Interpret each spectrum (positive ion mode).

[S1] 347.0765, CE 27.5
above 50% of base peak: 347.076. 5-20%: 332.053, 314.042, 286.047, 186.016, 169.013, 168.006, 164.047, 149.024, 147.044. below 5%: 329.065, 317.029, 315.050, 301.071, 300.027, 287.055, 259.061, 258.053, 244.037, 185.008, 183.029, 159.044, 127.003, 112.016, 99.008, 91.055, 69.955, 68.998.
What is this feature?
Ion C17H15O8+, likely [M+H]+ of C17H14O8; structure open. Estimated probability 1.00.
Peak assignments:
  347.076: C17H15O8+ (precursor)
  332.053: C16H12O8+•
  329.065: C17H13O7+ (H2O lost)
  317.029: C15H9O8+ (C2H6 lost)
  315.050: C16H11O7+ (CH4O lost)
  314.042: C16H10O7+•
  301.071: C16H13O6+ (CH2O2 lost)
  300.027: C15H8O7+•
  287.055: C15H11O6+ (C2H4O2 lost)
  286.047: C15H10O6+•
  259.061: C14H11O5+ (C3H4O3 lost)
  258.053: C14H10O5+•
  244.037: C13H8O5+•
  186.016: C7H6O6+•
  185.008: C7H5O6+
  183.029: C8H7O5+
  169.013: C7H5O5+
  168.006: C7H4O5+•
  164.047: C9H8O3+•
  159.044: C10H7O2+
  149.024: C8H5O3+
  147.044: C9H7O2+
  127.003: C5H3O4+
  112.016: C5H4O3+•
  99.008: C4H3O3+
  91.055: C7H7+
  68.998: C3HO2+

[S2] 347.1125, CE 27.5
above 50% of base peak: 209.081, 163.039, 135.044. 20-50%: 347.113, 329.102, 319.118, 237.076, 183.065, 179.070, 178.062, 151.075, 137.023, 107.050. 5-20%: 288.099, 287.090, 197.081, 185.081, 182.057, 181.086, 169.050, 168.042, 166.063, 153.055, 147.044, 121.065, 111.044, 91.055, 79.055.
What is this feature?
Ion C18H19O7+, likely [M+H]+ of C18H18O7; structure open. Class: Isoflavonoids. Estimated probability 0.99.
Peak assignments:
  347.113: C18H19O7+ (precursor)
  329.102: C18H17O6+ (H2O lost)
  319.118: C17H19O6+ (CO lost)
  237.076: C12H13O5+
  209.081: C11H13O4+
  197.081: C10H13O4+
  185.081: C9H13O4+
  183.065: C9H11O4+
  182.057: C9H10O4+•
  181.086: C10H13O3+
  179.070: C10H11O3+
  178.062: C10H10O3+•
  169.050: C8H9O4+
  168.042: C8H8O4+•
  166.063: C9H10O3+•
  163.039: C9H7O3+
  153.055: C8H9O3+
  151.075: C9H11O2+
  147.044: C9H7O2+
  137.023: C7H5O3+
  135.044: C8H7O2+
  121.065: C8H9O+
  111.044: C6H7O2+
  107.050: C7H7O+
  91.055: C7H7+
  79.055: C6H7+

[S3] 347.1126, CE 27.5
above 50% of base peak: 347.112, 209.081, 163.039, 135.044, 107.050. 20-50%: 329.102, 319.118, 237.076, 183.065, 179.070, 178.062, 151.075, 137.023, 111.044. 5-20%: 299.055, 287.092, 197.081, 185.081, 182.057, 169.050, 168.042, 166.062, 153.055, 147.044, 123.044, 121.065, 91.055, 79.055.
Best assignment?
Ion C18H19O7+, likely [M+H]+ of C18H18O7; structure open. Estimated probability 0.99.
Peak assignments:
  347.112: C18H19O7+ (precursor)
  329.102: C18H17O6+ (H2O lost)
  319.118: C17H19O6+ (CO lost)
  299.055: C16H11O6+ (C2H8O lost)
  287.092: C16H15O5+ (C2H4O2 lost)
  237.076: C12H13O5+
  209.081: C11H13O4+
  197.081: C10H13O4+
  185.081: C9H13O4+
  183.065: C9H11O4+
  182.057: C9H10O4+•
  179.070: C10H11O3+
  178.062: C10H10O3+•
  169.050: C8H9O4+
  168.042: C8H8O4+•
  166.062: C9H10O3+•
  163.039: C9H7O3+
  153.055: C8H9O3+
  151.075: C9H11O2+
  147.044: C9H7O2+
  137.023: C7H5O3+
  135.044: C8H7O2+
  123.044: C7H7O2+
  121.065: C8H9O+
  111.044: C6H7O2+
  107.050: C7H7O+
  91.055: C7H7+
  79.055: C6H7+

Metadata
Source given for the study: Wisteria sinensis
Acquired on: Q Exactive
Project: Reference metabolome of Wisteria sinensis, several tissues, redundant spectra removed
